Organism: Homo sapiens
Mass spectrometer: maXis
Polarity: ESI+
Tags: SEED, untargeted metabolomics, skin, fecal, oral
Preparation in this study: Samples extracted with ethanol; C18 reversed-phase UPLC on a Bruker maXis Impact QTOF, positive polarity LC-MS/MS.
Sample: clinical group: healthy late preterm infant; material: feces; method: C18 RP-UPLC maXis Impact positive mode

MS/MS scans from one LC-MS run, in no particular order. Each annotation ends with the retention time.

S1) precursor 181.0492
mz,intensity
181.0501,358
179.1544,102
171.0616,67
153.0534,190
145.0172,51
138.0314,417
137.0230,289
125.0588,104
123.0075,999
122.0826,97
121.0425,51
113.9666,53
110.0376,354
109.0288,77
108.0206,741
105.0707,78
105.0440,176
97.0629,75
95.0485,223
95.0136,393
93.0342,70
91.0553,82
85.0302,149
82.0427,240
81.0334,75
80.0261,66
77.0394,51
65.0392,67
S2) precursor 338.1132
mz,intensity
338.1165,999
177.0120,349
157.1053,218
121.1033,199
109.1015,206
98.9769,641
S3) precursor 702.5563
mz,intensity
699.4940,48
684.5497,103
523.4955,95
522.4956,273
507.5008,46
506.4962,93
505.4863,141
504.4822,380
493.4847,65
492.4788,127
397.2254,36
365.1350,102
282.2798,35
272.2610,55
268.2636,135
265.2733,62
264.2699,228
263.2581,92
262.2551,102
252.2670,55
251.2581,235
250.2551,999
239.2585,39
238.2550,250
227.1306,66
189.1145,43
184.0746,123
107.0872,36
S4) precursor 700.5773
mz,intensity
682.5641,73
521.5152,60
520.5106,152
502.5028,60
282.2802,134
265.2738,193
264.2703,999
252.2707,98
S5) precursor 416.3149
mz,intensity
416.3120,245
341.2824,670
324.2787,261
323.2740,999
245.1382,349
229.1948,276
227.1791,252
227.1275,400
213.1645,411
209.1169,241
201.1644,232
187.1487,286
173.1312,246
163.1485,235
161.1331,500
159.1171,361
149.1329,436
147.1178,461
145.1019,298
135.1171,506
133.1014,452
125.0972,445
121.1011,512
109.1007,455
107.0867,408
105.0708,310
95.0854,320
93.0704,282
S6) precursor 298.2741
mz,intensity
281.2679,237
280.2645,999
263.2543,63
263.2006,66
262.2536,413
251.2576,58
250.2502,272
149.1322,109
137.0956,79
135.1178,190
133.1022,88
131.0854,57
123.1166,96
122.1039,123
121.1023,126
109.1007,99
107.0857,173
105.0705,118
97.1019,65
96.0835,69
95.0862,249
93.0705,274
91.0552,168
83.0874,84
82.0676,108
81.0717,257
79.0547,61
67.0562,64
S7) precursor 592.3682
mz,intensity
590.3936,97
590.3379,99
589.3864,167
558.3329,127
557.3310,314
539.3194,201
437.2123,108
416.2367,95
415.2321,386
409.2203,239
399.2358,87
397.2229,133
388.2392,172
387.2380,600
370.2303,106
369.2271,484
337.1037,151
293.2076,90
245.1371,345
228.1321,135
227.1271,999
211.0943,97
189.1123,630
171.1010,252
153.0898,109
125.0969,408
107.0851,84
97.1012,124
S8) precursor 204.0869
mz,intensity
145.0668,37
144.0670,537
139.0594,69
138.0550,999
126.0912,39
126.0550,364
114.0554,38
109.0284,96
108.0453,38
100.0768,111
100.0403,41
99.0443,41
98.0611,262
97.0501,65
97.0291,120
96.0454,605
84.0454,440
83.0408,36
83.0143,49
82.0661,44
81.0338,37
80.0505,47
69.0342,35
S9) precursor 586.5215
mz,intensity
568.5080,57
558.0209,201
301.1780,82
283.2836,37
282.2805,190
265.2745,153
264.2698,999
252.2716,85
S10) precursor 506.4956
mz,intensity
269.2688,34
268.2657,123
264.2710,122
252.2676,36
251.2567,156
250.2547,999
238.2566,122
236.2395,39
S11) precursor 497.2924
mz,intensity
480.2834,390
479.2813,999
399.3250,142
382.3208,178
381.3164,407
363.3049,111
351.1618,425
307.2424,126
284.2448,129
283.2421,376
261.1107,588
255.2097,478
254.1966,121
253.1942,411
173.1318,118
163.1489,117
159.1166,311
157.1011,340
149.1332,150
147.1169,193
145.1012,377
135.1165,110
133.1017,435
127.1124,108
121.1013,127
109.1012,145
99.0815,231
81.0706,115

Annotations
S1 (181.0492): The ion is C9H9O4+. Likely class: Benzene and substituted derivatives. tR 198 s.
Peak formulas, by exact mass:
  65.0392 = C5H5+ (loss of C4H4O4)
  77.0394 = C6H5+ (loss of C3H4O4)
  81.0334 = C5H5O+ (loss of C4H4O3)
  85.0302 = C4H5O2+ (loss of C5H4O2)
  91.0553 = C7H7+ (loss of C2H2O4)
  93.0342 = C6H5O+ (loss of C3H4O3)
  95.0136 = C5H3O2+ (loss of C4H6O2)
  95.0485 = C6H7O+ (loss of C3H2O3)
  109.0288 = C6H5O2+ (loss of C3H4O2)
  125.0588 = C7H9O2+ (loss of C2O2)
  137.0230 = C7H5O3+ (loss of C2H4O)
  181.0501 = precursor
S2 (338.1132): Level 4: C16H17F2N3OS | [M+H]+. tR 472 s.
Peak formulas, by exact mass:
  109.1015 = C8H13+
  121.1033 = C6H14FO+
  177.0120 = C8H5N2OS+ (loss of C8H13F2N)
  338.1165 = precursor
S3 (702.5563): Ion C39H76NO9+, likely [M+H]+ of C39H75NO9; structure open. (p = 0.98). tR 571 s.
Peak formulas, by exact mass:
  189.1145 = C9H17O4+
  227.1306 = C12H19O4+
  238.2550 = C16H32N+
  250.2551 = C17H32N+
  262.2551 = C18H32N+
  264.2699 = C18H34N+
  268.2636 = C17H34NO+
  272.2610 = C16H34NO2+
  492.4788 = C32H62NO2+
  504.4822 = C33H62NO2+ (loss of C6H14O7)
  506.4962 = C33H64NO2+ (loss of C6H12O7)
  684.5497 = C39H74NO8+ (loss of H2O)
S4 (700.5773): HexCer 18:1;O2/16:0, C40H77NO8, [M+H]+ (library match). tR 598 s.
Peak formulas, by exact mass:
  264.2703 = C18H34N+
  282.2802 = C18H36NO+
  502.5028 = C34H64NO+ (loss of C6H14O7)
  520.5106 = C34H66NO2+ (loss of C6H12O6)
  682.5641 = C40H76NO7+ (loss of H2O)
S5 (416.3149): Glycolithocholic acid, CC(CCC(=O)NCC(=O)O)C1CCC2C3CCC4CC(O)CCC4(C)C3CCC12C or a close isomer (C26H43NO4, [M+H-H2O]+). Likely class: Steroids and steroid derivatives. tR 310 s.
Peak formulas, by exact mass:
  93.0704 = C7H9+
  95.0854 = C7H11+
  105.0708 = C8H9+
  107.0867 = C8H11+
  109.1007 = C8H13+
  121.1011 = C9H13+
  125.0972 = C8H13O+
  133.1014 = C10H13+
  135.1171 = C10H15+
  145.1019 = C11H13+
  147.1178 = C11H15+
  149.1329 = C11H17+
  159.1171 = C12H15+
  161.1331 = C12H17+
  163.1485 = C12H19+
  187.1487 = C14H19+
  201.1644 = C15H21+
  209.1169 = C12H17O3+
  213.1645 = C16H21+
  227.1791 = C17H23+ (loss of C9H19NO3)
  229.1948 = C17H25+ (loss of C9H17NO3)
  323.2740 = C24H35+ (loss of C2H7NO3)
  341.2824 = C24H37O+ (loss of C2H5NO2)
Ranked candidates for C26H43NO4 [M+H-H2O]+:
  Glycolithocholic acid, CC(CCC(=O)NCC(=O)O)C1CCC2C3CCC4CC(O)CCC4(C)C3CCC12C: 0.48
  CC(CCC(=O)O)C1CCC2C3CCC4CC(OC(=O)CN)CCC4(C)C3CCC12C: 0.03
  none of these: 0.49
S6 (298.2741): Ion C18H36NO2+, likely [M+H]+ of C18H35NO2; structure open. (p = 0.94). tR 352 s.
Peak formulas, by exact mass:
  79.0547 = C6H7+
  81.0717 = C6H9+
  83.0874 = C6H11+
  91.0552 = C7H7+
  93.0705 = C7H9+
  95.0862 = C7H11+
  97.1019 = C7H13+
  105.0705 = C8H9+ (loss of C10H27NO2)
  107.0857 = C8H11+ (loss of C10H25NO2)
  109.1007 = C8H13+ (loss of C10H23NO2)
  121.1023 = C9H13+ (loss of C9H23NO2)
  123.1166 = C9H15+ (loss of C9H21NO2)
  131.0854 = C10H11+ (loss of C8H25NO2)
  133.1022 = C10H13+ (loss of C8H23NO2)
  135.1178 = C10H15+ (loss of C8H21NO2)
  137.0956 = C9H13O+ (loss of C9H23NO)
  149.1322 = C11H17+ (loss of C7H19NO2)
  262.2536 = C18H32N+ (loss of 2 H2O)
  280.2645 = C18H34NO+ (loss of H2O)
S7 (592.3682): Ion C29H54NO11+, likely [M+NH4]+ of C29H50O11; structure open. tR 345 s.
Peak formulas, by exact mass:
  97.1012 = C7H13+
  107.0851 = C8H11+
  125.0969 = C8H13O+
  171.1010 = C9H15O3+
  189.1123 = C9H17O4+
  227.1271 = C12H19O4+
  245.1371 = C12H21O5+
  369.2271 = C20H33O6+
  387.2380 = C20H35O7+
  399.2358 = C21H35O7+ (loss of C8H19NO4)
  415.2321 = C21H35O8+ (loss of C8H19NO3)
  539.3194 = C29H47O9+ (loss of 2 H2O + NH3)
  557.3310 = C29H49O10+ (loss of H2O + NH3)
S8 (204.0869): N-acetylglucosamine, C8H15NO6, [M+H-H2O]+, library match (level 2). SMILES CC(O)=NC1C(O)OC(CO)C(O)C1O Could also be N-Acetyl-D-Mannosamine (CC(=O)NC(C=O)C(O)C(O)C(O)CO). tR 19 s.
Peak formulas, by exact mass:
  69.0342 = C4H5O+ (loss of C4H9NO4)
  80.0505 = C5H6N+ (loss of C3H8O5)
  81.0338 = C5H5O+ (loss of C3H9NO4)
  83.0143 = C4H3O2+ (loss of C4H11NO3)
  84.0454 = C4H6NO+ (loss of C4H8O4)
  96.0454 = C5H6NO+ (loss of C3H8O4)
  97.0291 = C5H5O2+ (loss of C3H9NO3)
  98.0611 = C5H8NO+ (loss of C3H6O4)
  99.0443 = C5H7O2+ (loss of C3H7NO3)
  100.0403 = C4H6NO2+ (loss of C4H8O3)
  108.0453 = C6H6NO+ (loss of C2H8O4)
  109.0284 = C6H5O2+ (loss of C2H9NO3)
  114.0554 = C5H8NO2+ (loss of C3H6O3)
  126.0550 = C6H8NO2+ (loss of C2H6O3)
  138.0550 = C7H8NO2+ (loss of CH6O3)
  144.0670 = C6H10NO3+ (loss of C2H4O2)
S9 (586.5215): Ion C38H68NO3+, likely [M+H]+ of C38H67NO3; structure open. Likely class: Sphingolipids. (p = 0.95). tR 623 s.
Peak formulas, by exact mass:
  252.2716 = C17H34N+
  264.2698 = C18H34N+
  282.2805 = C18H36NO+
  568.5080 = C38H66NO2+ (loss of H2O)
S10 (506.4956): The ion is C33H64NO2+. Likely class: Sphingolipids. (p = 1.00). tR 633 s.
Peak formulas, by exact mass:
  250.2547 = C17H32N+
  264.2710 = C18H34N+
  268.2657 = C17H34NO+
S11 (497.2924): The ion is C27H45O6S+. (p = 0.94). tR 268 s.
Peak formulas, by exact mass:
  81.0706 = C6H9+
  99.0815 = C6H11O+
  109.1012 = C8H13+
  121.1013 = C9H13+
  127.1124 = C8H15O+
  133.1017 = C10H13+
  135.1165 = C10H15+
  145.1012 = C11H13+
  147.1169 = C11H15+
  149.1332 = C11H17+
  157.1011 = C12H13+
  159.1166 = C12H15+
  163.1489 = C12H19+
  173.1318 = C13H17+
  253.1942 = C19H25+
  255.2097 = C19H27+
  283.2421 = C21H31+
  351.1618 = C19H27O4S+ (loss of C8H18O2)
  399.3250 = C27H43O2+ (loss of H2O4S)
  479.2813 = C27H43O5S+ (loss of H2O)
